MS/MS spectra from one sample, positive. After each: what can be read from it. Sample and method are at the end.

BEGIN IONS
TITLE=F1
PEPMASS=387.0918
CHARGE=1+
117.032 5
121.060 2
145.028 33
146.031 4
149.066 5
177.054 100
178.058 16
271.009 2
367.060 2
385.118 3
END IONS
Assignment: C16H19O11+; most likely C16H18O11 as [M+H]+. No structure assigned. Estimated probability 0.96. Elutes at 88 s.
Chance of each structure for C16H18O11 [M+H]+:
O-Feruloylgalactaric acid, COc1cc(C=CC(=O)OC(C(=O)O)C(O)C(O)C(O)C(=O)O)ccc1O, p=0.30
not listed, p=0.70

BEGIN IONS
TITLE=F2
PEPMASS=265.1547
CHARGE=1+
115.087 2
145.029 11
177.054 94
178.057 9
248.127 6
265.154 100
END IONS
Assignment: Feruloylputrescine, COc1cc(C=CC(=O)NCCCCN)ccc1O; C14H20N2O3, [M+H]+. No standard was run. Class: Cinnamic acids and derivatives. Estimated probability 0.99. Elutes at 91 s.
Chance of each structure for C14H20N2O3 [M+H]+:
Feruloylputrescine, COc1cc(C=CC(=O)NCCCCN)ccc1O, p=0.99
not listed, p=0.01

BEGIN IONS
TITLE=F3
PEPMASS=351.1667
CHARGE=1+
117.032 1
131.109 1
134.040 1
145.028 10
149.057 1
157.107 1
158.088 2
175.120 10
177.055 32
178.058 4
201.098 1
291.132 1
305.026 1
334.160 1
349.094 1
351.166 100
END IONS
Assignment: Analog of Feruloyl agmatine (COc1cc(C=CC(=O)NCCCCN=C(N)N)ccc1O); mass difference +43.9898, +CO2. (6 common, 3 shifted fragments) Ion C16H23N4O5+, neutral C16H22N4O5. The formula is firmer than the structure. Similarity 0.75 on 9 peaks. Elutes at 92 s.

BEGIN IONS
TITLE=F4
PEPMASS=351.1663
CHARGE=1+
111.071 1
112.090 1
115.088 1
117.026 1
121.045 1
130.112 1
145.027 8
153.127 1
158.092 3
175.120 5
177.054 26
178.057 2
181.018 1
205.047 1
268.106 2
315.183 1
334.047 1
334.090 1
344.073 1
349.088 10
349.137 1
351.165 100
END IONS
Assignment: C16H23N4O5+; most likely C16H22N4O5 as [M+H]+. No structure assigned. Estimated probability 0.92. Elutes at 93 s.
Chance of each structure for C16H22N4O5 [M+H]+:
COc1cc(C=CC(=O)NC(CCCNC(=N)N)C(=O)O)ccc1O (in silico), p=0.20
COc1ccc(C=CC(=O)NC(CCCN=C(N)N)C(=O)O)cc1O, p=0.06
not listed, p=0.74

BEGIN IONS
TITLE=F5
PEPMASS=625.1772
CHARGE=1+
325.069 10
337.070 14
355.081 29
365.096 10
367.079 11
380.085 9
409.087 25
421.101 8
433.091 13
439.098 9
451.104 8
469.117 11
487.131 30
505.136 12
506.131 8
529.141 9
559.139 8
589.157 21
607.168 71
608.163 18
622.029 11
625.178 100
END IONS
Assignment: The ion is C28H33O16+. Estimated probability 1.00. Elutes at 119 s.

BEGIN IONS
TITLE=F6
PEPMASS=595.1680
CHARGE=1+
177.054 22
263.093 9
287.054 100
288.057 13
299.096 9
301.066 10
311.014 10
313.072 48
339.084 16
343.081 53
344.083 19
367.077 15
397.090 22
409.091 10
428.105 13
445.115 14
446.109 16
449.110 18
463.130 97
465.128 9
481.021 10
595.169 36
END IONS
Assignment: The ion is C27H31O15+. Estimated probability 1.00. Elutes at 147 s.

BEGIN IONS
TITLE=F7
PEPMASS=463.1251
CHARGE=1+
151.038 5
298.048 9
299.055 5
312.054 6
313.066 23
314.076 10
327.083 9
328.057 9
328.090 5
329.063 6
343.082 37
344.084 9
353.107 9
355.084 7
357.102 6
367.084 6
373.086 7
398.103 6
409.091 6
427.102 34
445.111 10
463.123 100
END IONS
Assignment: The ion is C22H23O11+. Class: Flavonoids. Estimated probability 1.00. Elutes at 150 s.

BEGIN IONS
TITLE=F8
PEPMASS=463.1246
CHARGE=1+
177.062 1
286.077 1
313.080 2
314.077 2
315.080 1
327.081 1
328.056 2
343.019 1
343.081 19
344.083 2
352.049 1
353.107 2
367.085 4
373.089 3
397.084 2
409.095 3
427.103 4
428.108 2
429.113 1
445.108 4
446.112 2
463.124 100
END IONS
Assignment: The ion is C22H23O11+. Class: Flavonoids. Estimated probability 1.00. Elutes at 150 s.

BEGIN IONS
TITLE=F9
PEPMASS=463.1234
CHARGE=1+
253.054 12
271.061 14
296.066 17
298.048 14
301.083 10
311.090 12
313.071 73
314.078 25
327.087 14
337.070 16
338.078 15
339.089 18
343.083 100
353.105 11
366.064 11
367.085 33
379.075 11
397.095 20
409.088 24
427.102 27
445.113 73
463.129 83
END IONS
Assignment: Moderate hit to Isoscoparin, COc1cc(-c2cc(=O)c3c(O)c(C4OC(CO)C(O)C(O)C4O)c(O)cc3o2)ccc1O; C22H22O11 as [M+H]+. The formula is firmer than the structure. Class: Flavonoids. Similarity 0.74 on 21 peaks. Elutes at 153 s.

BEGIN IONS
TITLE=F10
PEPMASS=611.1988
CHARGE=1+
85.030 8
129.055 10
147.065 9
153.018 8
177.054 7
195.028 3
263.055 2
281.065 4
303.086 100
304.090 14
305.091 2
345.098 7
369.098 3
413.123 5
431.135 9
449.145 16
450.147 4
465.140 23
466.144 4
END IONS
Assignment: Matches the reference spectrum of Hesperidin. Formula C28H34O15, ion [M+H]+, structure COc1ccc(C2CC(=O)c3c(O)cc(OC4OC(COC5OC(C)C(O)C(O)C5O)C(O)C(O)C4O)cc3O2)cc1O. Could also be Neohesperidin (COc1ccc(C2CC(=O)c3c(O)cc(OC4OC(CO)C(O)C(O)C4OC4OC(C)C(O)C(O)C4O)cc3O2)cc1O). Belongs to Flavonoids. Elutes at 167 s.

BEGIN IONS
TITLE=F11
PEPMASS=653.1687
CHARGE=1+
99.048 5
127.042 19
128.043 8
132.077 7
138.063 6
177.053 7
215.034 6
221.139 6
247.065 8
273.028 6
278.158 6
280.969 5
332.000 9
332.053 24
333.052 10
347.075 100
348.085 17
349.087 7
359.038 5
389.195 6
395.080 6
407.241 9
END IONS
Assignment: The ion is C29H33O17+. Estimated probability 0.90. Elutes at 182 s.

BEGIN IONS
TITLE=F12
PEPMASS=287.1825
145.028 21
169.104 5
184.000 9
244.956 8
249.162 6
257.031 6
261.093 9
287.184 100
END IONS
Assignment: Unassigned. Elutes at 184 s.

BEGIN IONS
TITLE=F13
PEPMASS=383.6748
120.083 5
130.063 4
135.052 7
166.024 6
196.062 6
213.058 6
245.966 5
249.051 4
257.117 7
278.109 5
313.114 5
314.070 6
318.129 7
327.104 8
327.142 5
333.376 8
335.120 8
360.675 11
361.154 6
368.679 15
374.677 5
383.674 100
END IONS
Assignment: Not annotated. Elutes at 234 s.

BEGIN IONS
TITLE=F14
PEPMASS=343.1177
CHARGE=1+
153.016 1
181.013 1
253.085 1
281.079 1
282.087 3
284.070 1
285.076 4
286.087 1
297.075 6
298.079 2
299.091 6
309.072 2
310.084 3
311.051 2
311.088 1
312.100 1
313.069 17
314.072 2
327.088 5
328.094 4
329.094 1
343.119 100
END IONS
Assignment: Neutral formula C19H18O6 ([M+H]+); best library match Scutellarein tetramethyl ether, SMILES c1(OC)c(OC)cc2oc(-c3ccc(OC)cc3)cc(=O)c2c1OC. (Flavonoids). Elutes at 318 s.

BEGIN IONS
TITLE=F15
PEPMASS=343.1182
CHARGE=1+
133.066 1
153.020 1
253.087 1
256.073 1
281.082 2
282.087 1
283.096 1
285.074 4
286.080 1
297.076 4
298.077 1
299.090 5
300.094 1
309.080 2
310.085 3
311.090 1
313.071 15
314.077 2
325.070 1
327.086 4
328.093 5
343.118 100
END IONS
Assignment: Level 3: C19H18O6 | [M+H]+ | Scutellarein tetramethyl ether or isomer | c12c(OC)c(OC)c(OC)cc1oc(-c1ccc(OC)cc1)cc2=O. Class: Phenylpropanoids and polyketides / Flavonoids. Elutes at 319 s.

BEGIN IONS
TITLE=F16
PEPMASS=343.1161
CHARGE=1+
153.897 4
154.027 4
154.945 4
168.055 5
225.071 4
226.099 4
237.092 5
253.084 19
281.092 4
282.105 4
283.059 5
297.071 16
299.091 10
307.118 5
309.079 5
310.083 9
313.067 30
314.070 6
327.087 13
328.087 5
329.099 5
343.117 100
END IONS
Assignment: C19H19O6+; most likely C19H18O6 as [M+H]+. No structure assigned. Class: Flavonoids. Estimated probability 0.91. Elutes at 320 s.

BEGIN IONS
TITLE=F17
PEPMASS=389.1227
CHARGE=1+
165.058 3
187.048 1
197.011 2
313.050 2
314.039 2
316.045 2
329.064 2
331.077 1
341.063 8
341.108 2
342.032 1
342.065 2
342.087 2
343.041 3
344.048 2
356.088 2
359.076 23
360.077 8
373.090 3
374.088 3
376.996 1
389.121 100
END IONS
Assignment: C20H21O8+; most likely C20H20O8 as [M+H]+. No structure assigned. Class: Flavonoids. Estimated probability 0.96. Elutes at 362 s.
Chance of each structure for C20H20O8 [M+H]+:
UNII-8YB4C23QVN, COc1ccc(-c2cc(=O)c3c(OC)c(OC)c(O)c(OC)c3o2)cc1OC, p=0.22
5-Demethylnobiletin, COc1ccc(-c2cc(=O)c3c(O)c(OC)c(OC)c(OC)c3o2)cc1OC, p=0.09
not listed, p=0.69

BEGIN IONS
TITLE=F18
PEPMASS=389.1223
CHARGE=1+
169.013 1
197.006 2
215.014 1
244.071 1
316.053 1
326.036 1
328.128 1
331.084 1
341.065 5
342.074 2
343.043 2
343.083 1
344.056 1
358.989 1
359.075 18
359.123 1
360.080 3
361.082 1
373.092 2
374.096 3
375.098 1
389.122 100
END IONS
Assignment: C20H20O8, [M+H]+: 5-Demethylnobiletin or an isomer (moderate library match). COc1ccc(-c2cc(=O)c3c(O)c(OC)c(OC)c(OC)c3o2)cc1OC. Class: Flavonoids. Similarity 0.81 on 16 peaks. Elutes at 363 s.

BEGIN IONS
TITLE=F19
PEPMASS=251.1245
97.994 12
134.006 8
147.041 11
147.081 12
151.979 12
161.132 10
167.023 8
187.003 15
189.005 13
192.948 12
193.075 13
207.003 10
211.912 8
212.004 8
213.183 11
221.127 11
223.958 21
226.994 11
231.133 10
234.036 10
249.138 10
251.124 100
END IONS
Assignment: No annotation. Elutes at 405 s.

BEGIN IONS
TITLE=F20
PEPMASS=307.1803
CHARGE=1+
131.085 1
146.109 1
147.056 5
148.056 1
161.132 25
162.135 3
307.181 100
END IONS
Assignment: The ion is C20H23N2O+. Class: Diazanaphthalenes. Estimated probability 1.00. Elutes at 495 s.

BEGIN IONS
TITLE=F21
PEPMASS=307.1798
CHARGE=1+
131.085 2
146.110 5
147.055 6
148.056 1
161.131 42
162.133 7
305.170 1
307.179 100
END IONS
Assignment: [M+H]+, C20H22N2O, CC(C)(C)c1ccc(CCOc2ncnc3ccccc23)cc1, Fenazaquin [level 2]. (Organoheterocyclic compounds > Diazanaphthalenes). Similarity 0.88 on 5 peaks. Elutes at 496 s.

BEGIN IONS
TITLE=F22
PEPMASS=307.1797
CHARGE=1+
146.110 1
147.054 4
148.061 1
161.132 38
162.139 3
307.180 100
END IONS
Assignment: The ion is C20H23N2O+. Class: Diazanaphthalenes. Estimated probability 1.00. Elutes at 497 s.

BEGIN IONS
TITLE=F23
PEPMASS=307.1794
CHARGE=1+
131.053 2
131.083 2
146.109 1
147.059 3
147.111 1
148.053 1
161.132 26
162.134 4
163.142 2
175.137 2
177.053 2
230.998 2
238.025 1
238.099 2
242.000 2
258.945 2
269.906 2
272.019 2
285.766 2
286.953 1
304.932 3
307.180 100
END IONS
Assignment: The ion is C20H23N2O+. Class: Diazanaphthalenes. Estimated probability 0.98. Elutes at 498 s.

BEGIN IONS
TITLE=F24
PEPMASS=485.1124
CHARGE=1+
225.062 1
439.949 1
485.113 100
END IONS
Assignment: The ion is C23H21F3N2NaO3S+. Another ion of the same compound would help confirm this. Estimated probability 0.90. Elutes at 554 s.

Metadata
Species: Citrus sinensis
Acquired on: maXis 4G
Run details: extract: ethanol (100%); material: leaf
Study: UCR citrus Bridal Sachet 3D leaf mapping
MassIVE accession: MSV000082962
